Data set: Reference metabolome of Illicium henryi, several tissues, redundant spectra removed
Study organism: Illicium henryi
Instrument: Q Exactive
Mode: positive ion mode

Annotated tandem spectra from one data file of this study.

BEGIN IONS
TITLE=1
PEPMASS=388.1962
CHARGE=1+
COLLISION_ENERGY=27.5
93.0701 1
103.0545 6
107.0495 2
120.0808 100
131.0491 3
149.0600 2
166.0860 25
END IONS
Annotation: Formula only (level 4): ion C18H30NO8+; adduct uncertain.
Fragment ions: 166.0860 = C9H12NO2+ | 103.0545 = C8H7+

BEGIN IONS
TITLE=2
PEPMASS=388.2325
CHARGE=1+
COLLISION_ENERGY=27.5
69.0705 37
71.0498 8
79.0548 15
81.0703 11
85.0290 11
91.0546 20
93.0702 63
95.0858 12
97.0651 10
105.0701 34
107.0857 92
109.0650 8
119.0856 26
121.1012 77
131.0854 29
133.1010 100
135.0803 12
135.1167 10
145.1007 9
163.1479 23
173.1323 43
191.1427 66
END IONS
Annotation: Likely formula C19H30O7 ([M+NH4]+, ion C19H34NO7+). Estimated probability 0.99.
Fragment ions: 191.1427 = C13H19O+ (C6H15NO6 lost) | 173.1323 = C13H17+ | 163.1479 = C12H19+ | 145.1007 = C11H13+ | 135.1167 = C10H15+ | 135.0803 = C9H11O+ | 133.1010 = C10H13+ | 131.0854 = C10H11+ | 121.1012 = C9H13+ | 119.0856 = C9H11+ | 109.0650 = C7H9O+ | 107.0857 = C8H11+ | 105.0701 = C8H9+ | 97.0651 = C6H9O+ | 95.0858 = C7H11+ | 93.0702 = C7H9+ | 91.0546 = C7H7+ | 85.0290 = C4H5O2+ | 81.0703 = C6H9+ | 79.0548 = C6H7+ | 71.0498 = C4H7O+ | 69.0705 = C5H9+
Chance of each structure for C19H30O7 [M+NH4]+: CC(=O)C=CC1C(C)=CC(OC2OC(CO)C(O)C(O)C2O)CC1(C)C 16% | not listed 84%

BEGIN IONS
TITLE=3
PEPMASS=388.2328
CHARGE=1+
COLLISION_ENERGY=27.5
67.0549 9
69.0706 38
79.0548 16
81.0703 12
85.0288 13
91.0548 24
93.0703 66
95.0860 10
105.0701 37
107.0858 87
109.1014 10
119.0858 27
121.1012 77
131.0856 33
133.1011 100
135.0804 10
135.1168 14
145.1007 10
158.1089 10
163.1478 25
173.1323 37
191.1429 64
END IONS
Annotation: Likely formula C19H30O7 ([M+NH4]+, ion C19H34NO7+). Estimated probability 0.98.
Fragment ions: 191.1429 = C13H19O+ (C6H15NO6 lost) | 173.1323 = C13H17+ | 163.1478 = C12H19+ | 145.1007 = C11H13+ | 135.1168 = C10H15+ | 135.0804 = C9H11O+ | 133.1011 = C10H13+ | 131.0856 = C10H11+ | 121.1012 = C9H13+ | 119.0858 = C9H11+ | 109.1014 = C8H13+ | 107.0858 = C8H11+ | 105.0701 = C8H9+ | 95.0860 = C7H11+ | 93.0703 = C7H9+ | 91.0548 = C7H7+ | 85.0288 = C4H5O2+ | 81.0703 = C6H9+ | 79.0548 = C6H7+ | 69.0706 = C5H9+ | 67.0549 = C5H7+
Chance of each structure for C19H30O7 [M+NH4]+: CC(=O)C=CC1C(C)=CC(OC2OC(CO)C(O)C(O)C2O)CC1(C)C 16% | not listed 84%

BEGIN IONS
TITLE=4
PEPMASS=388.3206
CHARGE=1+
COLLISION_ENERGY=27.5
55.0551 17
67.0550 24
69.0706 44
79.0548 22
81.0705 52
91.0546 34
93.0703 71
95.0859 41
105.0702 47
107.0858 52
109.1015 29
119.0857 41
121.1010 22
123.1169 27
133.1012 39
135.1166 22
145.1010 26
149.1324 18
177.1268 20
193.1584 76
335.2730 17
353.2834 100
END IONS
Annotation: Ion formula C25H42NO2+; adduct and structure open. Estimated probability 0.99.
Fragment ions: 353.2834 = C25H37O+ (H2O + NH3 lost) | 335.2730 = C25H35+ (2 H2O + NH3 lost) | 193.1584 = C13H21O+ (C12H21NO lost) | 177.1268 = C12H17O+ | 149.1324 = C11H17+ | 145.1010 = C11H13+ | 135.1166 = C10H15+ | 133.1012 = C10H13+ | 123.1169 = C9H15+ | 121.1010 = C9H13+ | 119.0857 = C9H11+ | 109.1015 = C8H13+ | 107.0858 = C8H11+ | 105.0702 = C8H9+ | 95.0859 = C7H11+ | 93.0703 = C7H9+ | 91.0546 = C7H7+ | 81.0705 = C6H9+ | 79.0548 = C6H7+ | 69.0706 = C5H9+ | 67.0550 = C5H7+ | 55.0551 = C4H7+

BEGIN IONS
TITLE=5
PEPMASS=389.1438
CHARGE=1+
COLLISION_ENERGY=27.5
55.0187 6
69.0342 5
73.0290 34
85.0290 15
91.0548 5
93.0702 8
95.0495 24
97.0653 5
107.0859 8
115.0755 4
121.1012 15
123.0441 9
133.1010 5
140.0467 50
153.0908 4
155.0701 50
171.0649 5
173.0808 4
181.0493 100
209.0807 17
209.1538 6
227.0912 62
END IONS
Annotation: Likely formula C17H24O10 ([M+H]+, ion C17H25O10+). Estimated probability 0.99.
Fragment ions: 227.0912 = C11H15O5+ (C6H10O5 lost) | 209.1538 = C13H21O2+ (C4H4O8 lost) | 209.0807 = C11H13O4+ (C6H12O6 lost) | 181.0493 = C9H9O4+ | 173.0808 = C8H13O4+ | 171.0649 = C8H11O4+ | 155.0701 = C8H11O3+ | 153.0908 = C9H13O2+ | 140.0467 = C7H8O3+• | 133.1010 = C10H13+ | 123.0441 = C7H7O2+ | 121.1012 = C9H13+ | 115.0755 = C6H11O2+ | 107.0859 = C8H11+ | 97.0653 = C6H9O+ | 95.0495 = C6H7O+ | 93.0702 = C7H9+ | 91.0548 = C7H7+ | 85.0290 = C4H5O2+ | 73.0290 = C3H5O2+ | 69.0342 = C4H5O+ | 55.0187 = C3H3O+
Chance of each structure for C17H24O10 [M+H]+: COc1cc(C(=O)CCOC2OC(CO)C(O)C(O)C2O)cc(OC)c1O 43% | not listed 57%

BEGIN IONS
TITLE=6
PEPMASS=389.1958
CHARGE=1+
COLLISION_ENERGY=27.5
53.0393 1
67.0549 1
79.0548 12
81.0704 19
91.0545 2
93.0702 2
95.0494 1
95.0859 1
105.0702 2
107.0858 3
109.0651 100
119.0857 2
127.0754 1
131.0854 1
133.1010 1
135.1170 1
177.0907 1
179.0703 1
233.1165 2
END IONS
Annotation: Ion formula C22H29O6+; adduct and structure open. Estimated probability 0.99.
Fragment ions: 109.0651 = C7H9O+ | 81.0704 = C6H9+ | 79.0548 = C6H7+

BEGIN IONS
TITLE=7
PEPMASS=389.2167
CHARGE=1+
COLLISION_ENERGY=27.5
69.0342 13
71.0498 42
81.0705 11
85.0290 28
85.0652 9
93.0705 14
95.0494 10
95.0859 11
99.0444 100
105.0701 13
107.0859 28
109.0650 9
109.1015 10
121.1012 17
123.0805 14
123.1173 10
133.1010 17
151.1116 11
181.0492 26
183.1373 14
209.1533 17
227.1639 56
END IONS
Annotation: Likely formula C19H32O8 ([M+H]+, ion C19H33O8+). Estimated probability 0.90.
Fragment ions: 227.1639 = C13H23O3+ (C6H10O5 lost) | 209.1533 = C13H21O2+ (C6H12O6 lost) | 183.1373 = C11H19O2+ | 181.0492 = C9H9O4+ | 151.1116 = C10H15O+ | 133.1010 = C10H13+ | 123.1173 = C9H15+ | 123.0805 = C8H11O+ | 121.1012 = C9H13+ | 109.1015 = C8H13+ | 109.0650 = C7H9O+ | 107.0859 = C8H11+ | 105.0701 = C8H9+ | 99.0444 = C5H7O2+ | 95.0859 = C7H11+ | 95.0494 = C6H7O+ | 93.0705 = C7H9+ | 85.0652 = C5H9O+ | 85.0290 = C4H5O2+ | 81.0705 = C6H9+ | 71.0498 = C4H7O+ | 69.0342 = C4H5O+

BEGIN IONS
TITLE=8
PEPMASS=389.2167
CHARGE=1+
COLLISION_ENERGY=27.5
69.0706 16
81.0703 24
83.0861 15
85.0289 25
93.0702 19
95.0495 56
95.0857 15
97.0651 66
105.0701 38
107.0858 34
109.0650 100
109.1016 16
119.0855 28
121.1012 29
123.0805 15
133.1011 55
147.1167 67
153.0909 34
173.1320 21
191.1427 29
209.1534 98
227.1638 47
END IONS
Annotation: Likely formula C19H32O8 ([M+H]+, ion C19H33O8+). Estimated probability 0.93.
Fragment ions: 227.1638 = C13H23O3+ (C6H10O5 lost) | 209.1534 = C13H21O2+ (C6H12O6 lost) | 191.1427 = C13H19O+ (C6H14O7 lost) | 173.1320 = C13H17+ | 153.0909 = C9H13O2+ | 147.1167 = C11H15+ | 133.1011 = C10H13+ | 123.0805 = C8H11O+ | 121.1012 = C9H13+ | 119.0855 = C9H11+ | 109.1016 = C8H13+ | 109.0650 = C7H9O+ | 107.0858 = C8H11+ | 105.0701 = C8H9+ | 97.0651 = C6H9O+ | 95.0857 = C7H11+ | 95.0495 = C6H7O+ | 93.0702 = C7H9+ | 85.0289 = C4H5O2+ | 83.0861 = C6H11+ | 81.0703 = C6H9+ | 69.0706 = C5H9+
